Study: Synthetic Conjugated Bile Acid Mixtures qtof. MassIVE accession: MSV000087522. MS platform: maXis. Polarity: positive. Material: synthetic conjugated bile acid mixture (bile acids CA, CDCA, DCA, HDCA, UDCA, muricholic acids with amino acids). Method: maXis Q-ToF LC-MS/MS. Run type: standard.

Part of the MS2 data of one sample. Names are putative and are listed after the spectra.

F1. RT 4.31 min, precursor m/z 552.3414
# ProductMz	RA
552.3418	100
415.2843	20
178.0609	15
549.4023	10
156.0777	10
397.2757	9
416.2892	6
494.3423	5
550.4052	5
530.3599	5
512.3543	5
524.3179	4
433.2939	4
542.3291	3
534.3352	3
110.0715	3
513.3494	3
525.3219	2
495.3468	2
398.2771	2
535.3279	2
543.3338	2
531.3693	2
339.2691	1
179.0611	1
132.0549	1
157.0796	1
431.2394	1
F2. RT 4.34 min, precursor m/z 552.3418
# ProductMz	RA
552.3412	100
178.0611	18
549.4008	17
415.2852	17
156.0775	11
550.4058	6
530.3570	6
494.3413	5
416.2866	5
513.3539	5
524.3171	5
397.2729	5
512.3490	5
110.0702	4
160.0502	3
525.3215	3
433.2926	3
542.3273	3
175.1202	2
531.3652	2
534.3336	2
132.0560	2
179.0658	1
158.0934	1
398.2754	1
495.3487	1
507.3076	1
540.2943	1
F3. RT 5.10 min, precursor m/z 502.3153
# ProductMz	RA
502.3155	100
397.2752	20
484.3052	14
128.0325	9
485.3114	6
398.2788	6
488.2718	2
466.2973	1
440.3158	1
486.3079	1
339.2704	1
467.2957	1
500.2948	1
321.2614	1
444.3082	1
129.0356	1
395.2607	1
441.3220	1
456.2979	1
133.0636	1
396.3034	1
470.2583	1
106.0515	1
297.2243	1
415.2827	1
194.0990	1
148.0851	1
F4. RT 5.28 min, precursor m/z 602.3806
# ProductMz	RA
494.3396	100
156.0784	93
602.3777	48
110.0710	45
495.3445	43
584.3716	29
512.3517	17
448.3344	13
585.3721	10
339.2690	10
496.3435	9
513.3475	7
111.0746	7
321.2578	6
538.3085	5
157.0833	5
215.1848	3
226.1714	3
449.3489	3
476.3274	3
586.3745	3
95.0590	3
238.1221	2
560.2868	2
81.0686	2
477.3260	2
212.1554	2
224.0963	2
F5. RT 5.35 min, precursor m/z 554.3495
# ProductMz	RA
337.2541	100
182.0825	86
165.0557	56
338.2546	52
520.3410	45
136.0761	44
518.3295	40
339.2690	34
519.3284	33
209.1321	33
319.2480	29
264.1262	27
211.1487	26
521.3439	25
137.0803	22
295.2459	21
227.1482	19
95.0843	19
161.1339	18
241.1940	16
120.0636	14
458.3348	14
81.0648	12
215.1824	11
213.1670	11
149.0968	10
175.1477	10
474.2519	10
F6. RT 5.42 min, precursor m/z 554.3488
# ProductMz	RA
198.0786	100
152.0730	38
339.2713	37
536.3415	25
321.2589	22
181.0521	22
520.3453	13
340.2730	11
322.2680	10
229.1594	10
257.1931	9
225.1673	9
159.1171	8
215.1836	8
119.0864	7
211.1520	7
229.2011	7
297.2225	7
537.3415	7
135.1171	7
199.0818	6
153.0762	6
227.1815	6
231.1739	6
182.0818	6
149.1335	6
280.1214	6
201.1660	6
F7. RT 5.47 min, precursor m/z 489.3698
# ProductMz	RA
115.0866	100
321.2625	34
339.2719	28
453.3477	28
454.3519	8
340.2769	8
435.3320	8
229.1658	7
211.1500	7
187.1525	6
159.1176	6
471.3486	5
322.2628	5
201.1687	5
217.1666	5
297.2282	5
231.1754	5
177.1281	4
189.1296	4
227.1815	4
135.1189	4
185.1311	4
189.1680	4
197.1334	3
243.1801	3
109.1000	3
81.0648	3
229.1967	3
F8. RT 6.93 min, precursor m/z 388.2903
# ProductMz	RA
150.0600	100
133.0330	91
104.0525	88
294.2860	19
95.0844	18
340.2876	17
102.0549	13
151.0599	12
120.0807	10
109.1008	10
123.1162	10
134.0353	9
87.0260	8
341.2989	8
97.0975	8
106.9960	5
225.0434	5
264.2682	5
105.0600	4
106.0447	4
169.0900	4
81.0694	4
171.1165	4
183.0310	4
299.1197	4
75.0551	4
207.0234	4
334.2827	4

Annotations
F1 (552.3414): [M+Na]+ of C30H47N3O5: His-CDCA, CC(CCC(=O)NC(Cc1cnc[nH]1)C(=O)O)C1CCC2C3C(O)CC4CC(O)CCC4(C)C3CCC12C, or an isomer much like it.
Annotated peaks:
- m/z 110.0715 C5H8N3+
- m/z 524.3179 C28H43N3NaO5+ (loss of C2H4)
- m/z 534.3352 C30H45N3NaO4+ (loss of H2O)
- m/z 552.3418 C30H47N3NaO5+ (precursor)
F2 (552.3418): [M+Na]+ of C30H47N3O5: His-CDCA, CC(CCC(=O)NC(Cc1cnc[nH]1)C(=O)O)C1CCC2C3C(O)CC4CC(O)CCC4(C)C3CCC12C, or an isomer much like it. Likely class: Steroids and steroid derivatives.
Annotated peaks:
- m/z 132.0560 C7H6N3+
- m/z 175.1202 C9H16N2Na+
- m/z 524.3171 C28H43N3NaO5+ (loss of C2H4)
- m/z 534.3336 C30H45N3NaO4+ (loss of H2O)
- m/z 552.3412 C30H47N3NaO5+ (precursor)
F3 (502.3153): Ser-DCA, C27H45NO6, [M+Na]+, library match (level 2). SMILES CC(CCC(=O)NC(CO)C(=O)O)C1CCC2C3CCC4CC(O)CCC4(C)C3CC(O)C12C.
Annotated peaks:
- m/z 106.0515 C3H8NO3+
- m/z 128.0325 C3H7NNaO3+
- m/z 321.2614 C24H33+ (loss of C3H12NNaO6)
- m/z 440.3158 C26H43NNaO3+ (loss of CH2O3)
- m/z 444.3082 C25H43NNaO4+ (loss of C2H2O2)
- m/z 484.3052 C27H43NNaO5+ (loss of H2O)
- m/z 502.3155 C27H45NNaO6+ (precursor)
F4 (602.3806): Ion C33H52N3O7+, likely [M+H]+ of C33H51N3O7; structure open. Likely class: Steroids and steroid derivatives.
Annotated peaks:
- m/z 110.0710 C5H8N3+
- m/z 156.0784 C6H10N3O2+
- m/z 494.3396 C30H44N3O3+ (loss of C3H8O4)
- m/z 512.3517 C30H46N3O4+ (loss of C3H6O3)
- m/z 584.3716 C33H50N3O6+ (loss of H2O)
- m/z 602.3777 C33H52N3O7+ (precursor)
F5 (554.3495): Ion formula C33H48NO6+; adduct and structure open.
Annotated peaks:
- m/z 95.0843 C7H11+
- m/z 136.0761 C8H10NO+
- m/z 149.0968 C10H13O+
- m/z 161.1339 C12H17+
- m/z 165.0557 C9H9O3+
- m/z 175.1477 C13H19+
- m/z 182.0825 C9H12NO3+
- m/z 209.1321 C16H17+
- m/z 211.1487 C16H19+
- m/z 213.1670 C16H21+
- m/z 215.1824 C16H23+
- m/z 241.1940 C18H25+
- m/z 264.1262 C14H18NO4+
- m/z 295.2459 C22H31+
- m/z 319.2480 C17H35O5+
- m/z 337.2541 C24H33O+
- m/z 338.2546 C16H36NO6+
- m/z 339.2690 C24H35O+
- m/z 518.3295 C33H44NO4+ (loss of 2 H2O)
F6 (554.3488): Ion formula C33H48NO6+; adduct and structure open. Likely class: Steroids and steroid derivatives.
Annotated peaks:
- m/z 119.0864 C9H11+
- m/z 135.1171 C10H15+
- m/z 149.1335 C11H17+
- m/z 152.0730 C8H10NO2+
- m/z 159.1171 C12H15+
- m/z 181.0521 C9H9O4+
- m/z 182.0818 C9H12NO3+
- m/z 198.0786 C9H12NO4+
- m/z 201.1660 C15H21+
- m/z 225.1673 C17H21+
- m/z 227.1815 C17H23+
- m/z 229.1594 C16H21O+
- m/z 231.1739 C16H23O+
- m/z 257.1931 C18H25O+
- m/z 280.1214 C14H18NO5+
- m/z 297.2225 C21H29O+
- m/z 321.2589 C24H33+
- m/z 339.2713 C24H35O+
- m/z 536.3415 C33H46NO5+ (loss of H2O)
F7 (489.3698): Ion formula C29H49N2O4+; adduct and structure open.
Annotated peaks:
- m/z 115.0866 C5H11N2O+
- m/z 159.1176 C12H15+
- m/z 177.1281 C12H17O+
- m/z 211.1500 C16H19+
- m/z 231.1754 C16H23O+
- m/z 339.2719 C24H35O+ (loss of C5H14N2O3)
- m/z 453.3477 C29H45N2O2+ (loss of 2 H2O)
F8 (388.2903): Level 3: C21H41NO3S | [M+H]+ | Met-C16:0 or isomer | CCCCCCCCCCCCCCCC(=O)NC(CCSC)C(=O)O The spectrum does not place double bonds or branches.
Annotated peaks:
- m/z 81.0694 C6H9+
- m/z 87.0260 C4H7S+
- m/z 95.0844 C7H11+
- m/z 102.0549 C4H8NO2+
- m/z 104.0525 C4H10NS+
- m/z 109.1008 C8H13+
- m/z 123.1162 C9H15+
- m/z 133.0330 C5H9O2S+
- m/z 150.0600 C5H12NO2S+
- m/z 151.0599 C9H11S+
- m/z 264.2682 C18H34N+ (loss of C3H8O3S)
- m/z 340.2876 C20H38NO3+ (loss of CH4S)
